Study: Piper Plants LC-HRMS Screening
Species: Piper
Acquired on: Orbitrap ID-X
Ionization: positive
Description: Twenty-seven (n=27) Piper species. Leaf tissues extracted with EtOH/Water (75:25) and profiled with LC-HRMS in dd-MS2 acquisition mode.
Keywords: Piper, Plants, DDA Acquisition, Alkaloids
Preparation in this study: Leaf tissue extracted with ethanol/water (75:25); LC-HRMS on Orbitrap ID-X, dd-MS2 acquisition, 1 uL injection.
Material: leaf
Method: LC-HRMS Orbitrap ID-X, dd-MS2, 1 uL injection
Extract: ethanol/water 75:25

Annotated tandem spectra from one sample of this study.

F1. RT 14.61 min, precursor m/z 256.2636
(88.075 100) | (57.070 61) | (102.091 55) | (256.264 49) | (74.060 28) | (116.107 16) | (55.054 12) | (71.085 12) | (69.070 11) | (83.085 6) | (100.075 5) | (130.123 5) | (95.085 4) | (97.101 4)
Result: Putatively Palmitamide (C16H33NO, [M+H]+): CCCCCCCCCCCCCCCC(N)=O Chain isomers are possible. Belongs to Fatty Acyls.
Assigned peaks: 256.264 C16H34NO+ (precursor); 130.123 C7H16NO+; 116.107 C6H14NO+; 102.091 C5H12NO+; 100.075 C5H10NO+; 97.101 C7H13+; 95.085 C7H11+; 88.075 C4H10NO+; 83.085 C6H11+; 74.060 C3H8NO+; 71.085 C5H11+; 69.070 C5H9+; 57.070 C4H9+; 55.054 C4H7+

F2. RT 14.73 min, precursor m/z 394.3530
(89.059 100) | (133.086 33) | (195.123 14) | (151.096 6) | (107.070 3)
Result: Ion C21H48NO5+, likely [M+NH4]+ of C21H44O5; structure open. Likely class: Organooxygen compounds.
Assigned peaks: 195.123 C8H19O5+; 151.096 C6H15O4+
Possible structures for C21H44O5 [M+NH4]+ (probability): 2-[2-[2-(2-tridecoxyethoxy)ethoxy]ethoxy]ethanol, CCCCCCCCCCCCCOCCOCCOCCOCCO, p=13%; 2-[2-[2-(2-tridecan-7-yloxyethoxy)ethoxy]ethoxy]ethanol, CCCCCCC(CCCCCC)OCCOCCOCCOCCO, p=6%; CCCCCCCCCCCC(C)OCCOCCOCCOCCO (in silico), p=4%; not listed, p=77%

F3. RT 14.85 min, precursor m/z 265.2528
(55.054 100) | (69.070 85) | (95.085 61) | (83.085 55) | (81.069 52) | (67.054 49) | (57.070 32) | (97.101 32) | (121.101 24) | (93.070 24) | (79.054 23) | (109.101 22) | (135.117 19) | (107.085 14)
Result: Lipid FA 18:1 (C18H34O2, [M+H-H2O]+), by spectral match. (fatty acid).
Assigned peaks: 135.117 C10H15+; 121.101 C9H13+; 109.101 C8H13+; 107.085 C8H11+; 97.101 C7H13+; 95.085 C7H11+; 93.070 C7H9+; 83.085 C6H11+; 81.069 C6H9+; 79.054 C6H7+; 69.070 C5H9+; 67.054 C5H7+; 57.070 C4H9+; 55.054 C4H7+

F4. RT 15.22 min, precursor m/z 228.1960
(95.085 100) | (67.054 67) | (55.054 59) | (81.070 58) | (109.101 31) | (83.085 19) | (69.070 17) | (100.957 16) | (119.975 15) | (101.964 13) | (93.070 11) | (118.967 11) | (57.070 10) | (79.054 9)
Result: Composition C13H26NO2+; not identified further.
Assigned peaks: 109.101 C8H13+; 95.085 C7H11+; 93.070 C7H9+; 83.085 C6H11+; 81.070 C6H9+; 79.054 C6H7+; 69.070 C5H9+; 67.054 C5H7+; 57.070 C4H9+; 55.054 C4H7+

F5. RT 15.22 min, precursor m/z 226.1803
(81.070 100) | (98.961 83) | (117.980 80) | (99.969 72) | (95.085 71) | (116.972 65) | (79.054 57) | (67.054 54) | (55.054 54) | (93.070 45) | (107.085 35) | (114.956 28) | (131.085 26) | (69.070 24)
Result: Composition C13H24NO2+; not identified further. Another ion of the same compound would help confirm this.
Assigned peaks: 131.085 C10H11+ loss of C3H13NO2; 107.085 C8H11+; 95.085 C7H11+; 93.070 C7H9+; 81.070 C6H9+; 79.054 C6H7+; 69.070 C5H9+; 67.054 C5H7+; 55.054 C4H7+

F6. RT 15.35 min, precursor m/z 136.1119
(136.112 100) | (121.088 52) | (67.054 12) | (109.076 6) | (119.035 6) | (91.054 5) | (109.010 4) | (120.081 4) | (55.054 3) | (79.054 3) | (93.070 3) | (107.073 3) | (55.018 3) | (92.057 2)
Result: Composition C9H14N+; not identified further.
Assigned peaks: 136.112 C9H14N+ (precursor); 121.088 C8H11N+•; 120.081 C8H10N+ loss of CH4; 93.070 C7H9+ loss of C2H5N; 91.054 C7H7+ loss of C2H7N; 79.054 C6H7+ loss of C3H7N; 67.054 C5H7+ loss of C4H7N; 55.054 C4H7+ loss of C5H7N

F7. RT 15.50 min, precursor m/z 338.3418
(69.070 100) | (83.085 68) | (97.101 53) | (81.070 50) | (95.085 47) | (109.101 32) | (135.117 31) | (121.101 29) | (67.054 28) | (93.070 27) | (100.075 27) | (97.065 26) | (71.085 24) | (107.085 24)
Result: Lipid FA 22:1 amide (C22H43NO, [M+H]+), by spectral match. Class: fatty acid amide.
Assigned peaks: 135.117 C10H15+; 121.101 C9H13+; 109.101 C8H13+; 107.085 C8H11+; 100.075 C5H10NO+; 97.101 C7H13+; 97.065 C6H9O+; 95.085 C7H11+; 93.070 C7H9+; 83.085 C6H11+; 81.070 C6H9+; 71.085 C5H11+; 69.070 C5H9+; 67.054 C5H7+

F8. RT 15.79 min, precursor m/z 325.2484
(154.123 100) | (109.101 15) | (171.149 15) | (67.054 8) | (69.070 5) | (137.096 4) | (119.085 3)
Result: Ion C18H33N2O3+, likely [M+H]+ of C18H32N2O3; structure open.
Assigned peaks: 171.149 C9H19N2O+; 154.123 C9H16NO+; 137.096 C9H13O+; 109.101 C8H13+; 69.070 C5H9+; 67.054 C5H7+

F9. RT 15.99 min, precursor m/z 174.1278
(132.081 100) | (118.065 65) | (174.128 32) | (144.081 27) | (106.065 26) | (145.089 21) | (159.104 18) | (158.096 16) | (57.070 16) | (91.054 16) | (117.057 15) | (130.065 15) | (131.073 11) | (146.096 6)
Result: [M+H]+ of 2,2,4-Trimethyl-1,2-dihydroquinoline (C12H15N); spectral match. CC1=CC(C)(C)Nc2ccccc21. Compound class: Organoheterocyclic compounds > Quinolines and derivatives.
Assigned peaks: 174.128 C12H16N+ (precursor); 159.104 C11H13N+•; 158.096 C11H12N+ loss of CH4; 146.096 C10H12N+ loss of C2H4; 145.089 C10H11N+•; 144.081 C10H10N+ loss of C2H6; 132.081 C9H10N+ loss of C3H6; 131.073 C9H9N+•; 130.065 C9H8N+ loss of C3H8; 118.065 C8H8N+ loss of C4H8; 117.057 C8H7N+•; 106.065 C7H8N+ loss of C5H8; 91.054 C7H7+ loss of C5H9N; 57.070 C4H9+

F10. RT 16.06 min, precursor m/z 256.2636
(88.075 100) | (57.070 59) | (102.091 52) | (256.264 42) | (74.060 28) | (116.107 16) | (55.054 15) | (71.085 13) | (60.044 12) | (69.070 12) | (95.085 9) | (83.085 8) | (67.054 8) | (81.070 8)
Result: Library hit: Palmitamide; C16H33NO; [M+H]+; C(CCCCCCCCCCCCCC)C(N)=O. Shorthand FA 16:0 amide. Branching and double-bond position are not determined by this spectrum. Belongs to Lipids and lipid-like molecules / Fatty Acyls.
Assigned peaks: 256.264 C16H34NO+ (precursor); 116.107 C6H14NO+; 102.091 C5H12NO+; 95.085 C7H11+; 88.075 C4H10NO+; 83.085 C6H11+; 81.070 C6H9+; 74.060 C3H8NO+; 71.085 C5H11+; 69.070 C5H9+; 67.054 C5H7+; 57.070 C4H9+; 55.054 C4H7+

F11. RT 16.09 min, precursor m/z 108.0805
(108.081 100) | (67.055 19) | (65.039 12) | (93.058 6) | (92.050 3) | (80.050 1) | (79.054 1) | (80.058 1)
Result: Composition C7H10N+; not identified further. Likely class: Pyridines and derivatives.
Assigned peaks: 108.081 C7H10N+ (precursor); 93.058 C6H7N+•; 92.050 C6H6N+ loss of CH4; 80.050 C5H6N+ loss of C2H4; 79.054 C6H7+ loss of CH3N; 67.055 C5H7+ loss of C2H3N; 65.039 C5H5+ loss of C2H5N

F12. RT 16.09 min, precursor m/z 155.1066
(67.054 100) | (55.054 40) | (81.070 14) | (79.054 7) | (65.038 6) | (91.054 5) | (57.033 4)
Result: Composition C9H15O2+; not identified further.
Assigned peaks: 91.054 C7H7+ loss of C2H8O2; 81.070 C6H9+ loss of C3H6O2; 79.054 C6H7+ loss of C3H8O2; 67.054 C5H7+ loss of C4H8O2; 65.038 C5H5+ loss of C4H10O2; 57.033 C3H5O+ loss of C6H10O; 55.054 C4H7+

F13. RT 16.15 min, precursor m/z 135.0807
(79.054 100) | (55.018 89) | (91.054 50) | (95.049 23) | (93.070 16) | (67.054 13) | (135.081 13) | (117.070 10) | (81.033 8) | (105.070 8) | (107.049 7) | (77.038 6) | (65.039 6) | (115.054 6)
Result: Composition C9H11O+; not identified further.
Assigned peaks: 135.081 C9H11O+ (precursor); 117.070 C9H9+ loss of H2O; 107.049 C7H7O+ loss of C2H4; 105.070 C8H9+ loss of CH2O; 95.049 C6H7O+ loss of C3H4; 93.070 C7H9+ loss of C2H2O; 91.054 C7H7+ loss of C2H4O; 81.033 C5H5O+ loss of C4H6; 79.054 C6H7+ loss of C3H4O; 77.038 C6H5+ loss of C3H6O; 67.054 C5H7+ loss of C4H4O; 65.039 C5H5+ loss of C4H6O; 55.018 C3H3O+ loss of C6H8

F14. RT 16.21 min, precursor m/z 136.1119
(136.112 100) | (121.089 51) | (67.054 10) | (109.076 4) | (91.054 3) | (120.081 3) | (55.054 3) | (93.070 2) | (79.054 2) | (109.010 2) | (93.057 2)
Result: Composition C9H14N+; not identified further.
Assigned peaks: 136.112 C9H14N+ (precursor); 121.089 C8H11N+•; 120.081 C8H10N+ loss of CH4; 93.070 C7H9+ loss of C2H5N; 91.054 C7H7+ loss of C2H7N; 79.054 C6H7+ loss of C3H7N; 67.054 C5H7+ loss of C4H7N; 55.054 C4H7+ loss of C5H7N

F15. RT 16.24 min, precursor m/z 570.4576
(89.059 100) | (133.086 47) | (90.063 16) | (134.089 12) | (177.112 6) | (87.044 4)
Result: Ion C29H64NO9+, likely [M+NH4]+ of C29H60O9; structure open. Likely class: Organooxygen compounds.
Assigned peaks: 177.112 C8H17O4+; 133.086 C6H13O3+; 89.059 C4H9O2+; 87.044 C4H7O2+
Possible structures for C29H60O9 [M+NH4]+ (probability): CCCCCCCCCCCC(C)OCCOCCOCCOCCOCCOCCOCCOCCO, p=26%; CCCCCCCCCCCCCOCCOCCOCCOCCOCCOCCOCCOCCO, p=14%; CCCCCCCCCCC(CC)OCCOCCOCCOCCOCCOCCOCCOCCO (in silico), p=4%; CCCCCCC(CCCCCC)OCCOCCOCCOCCOCCOCCOCCOCCO (in silico), p=3%; not listed, p=53%

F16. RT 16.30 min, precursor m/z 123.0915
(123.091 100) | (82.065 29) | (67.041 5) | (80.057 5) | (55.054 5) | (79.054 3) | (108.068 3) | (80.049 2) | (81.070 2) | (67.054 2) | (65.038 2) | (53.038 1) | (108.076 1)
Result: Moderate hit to 2,3,5-Trimethylpyrazine, Cc1cnc(C)c(C)n1; C7H10N2 as [M+H]+. The formula is firmer than the structure. Belongs to Diazines.
Assigned peaks: 123.091 C7H11N2+ (precursor); 82.065 C5H8N+ loss of C2H3N; 80.049 C5H6N+ loss of C2H5N; 55.054 C4H7+ loss of C3H4N2; 53.038 C4H5+ loss of C3H6N2

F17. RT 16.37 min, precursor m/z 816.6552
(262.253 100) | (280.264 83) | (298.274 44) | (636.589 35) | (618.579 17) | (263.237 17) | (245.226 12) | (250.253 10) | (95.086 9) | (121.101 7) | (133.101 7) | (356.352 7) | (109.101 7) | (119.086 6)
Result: [M+H]+ of HexCer 40:1;O4, C46H89NO10.
Assigned peaks: 618.579 C40H76NO3+; 356.352 C22H46NO2+; 298.274 C18H36NO2+; 280.264 C18H34NO+; 263.237 C18H31O+; 262.253 C18H32N+; 250.253 C17H32N+; 245.226 C18H29+; 133.101 C10H13+; 121.101 C9H13+; 119.086 C9H11+; 109.101 C8H13+; 95.086 C7H11+

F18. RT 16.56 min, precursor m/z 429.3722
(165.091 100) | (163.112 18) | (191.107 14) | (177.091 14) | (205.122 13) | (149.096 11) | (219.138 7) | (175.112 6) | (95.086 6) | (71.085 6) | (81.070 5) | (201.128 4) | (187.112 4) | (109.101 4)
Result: Composition C29H49O2+; not identified further. Likely class: Prenol lipids.
Assigned peaks: 219.138 C14H19O2+; 205.122 C13H17O2+; 191.107 C12H15O2+; 177.091 C11H13O2+; 175.112 C12H15O+; 165.091 C10H13O2+; 163.112 C11H15O+; 149.096 C10H13O+; 95.086 C7H11+; 81.070 C6H9+; 71.085 C5H11+
Possible structures for C29H48O2 [M+H]+ (probability): Cc1c(C)c2c(c(C)c1O)CCC(C)(C=CCC(C)CCCC(C)CCCC(C)C)O2, p=26%; not listed, p=74%

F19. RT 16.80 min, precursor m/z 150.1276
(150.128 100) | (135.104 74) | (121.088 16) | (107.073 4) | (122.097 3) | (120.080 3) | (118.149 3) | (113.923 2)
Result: Composition C10H16N+; not identified further.
Assigned peaks: 150.128 C10H16N+ (precursor); 135.104 C9H13N+•; 122.097 C8H12N+ loss of C2H4; 121.088 C8H11N+•

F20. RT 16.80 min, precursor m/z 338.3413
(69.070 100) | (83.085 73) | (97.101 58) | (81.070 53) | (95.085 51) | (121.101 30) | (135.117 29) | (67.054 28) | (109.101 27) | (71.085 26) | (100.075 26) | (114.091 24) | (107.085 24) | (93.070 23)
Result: C22H43NO, seen as [M+H]+: FA 22:1 amide. (fatty acid amide).
Assigned peaks: 135.117 C10H15+; 121.101 C9H13+; 114.091 C6H12NO+; 109.101 C8H13+; 107.085 C8H11+; 100.075 C5H10NO+; 97.101 C7H13+; 95.085 C7H11+; 93.070 C7H9+; 83.085 C6H11+; 81.070 C6H9+; 71.085 C5H11+; 69.070 C5H9+; 67.054 C5H7+
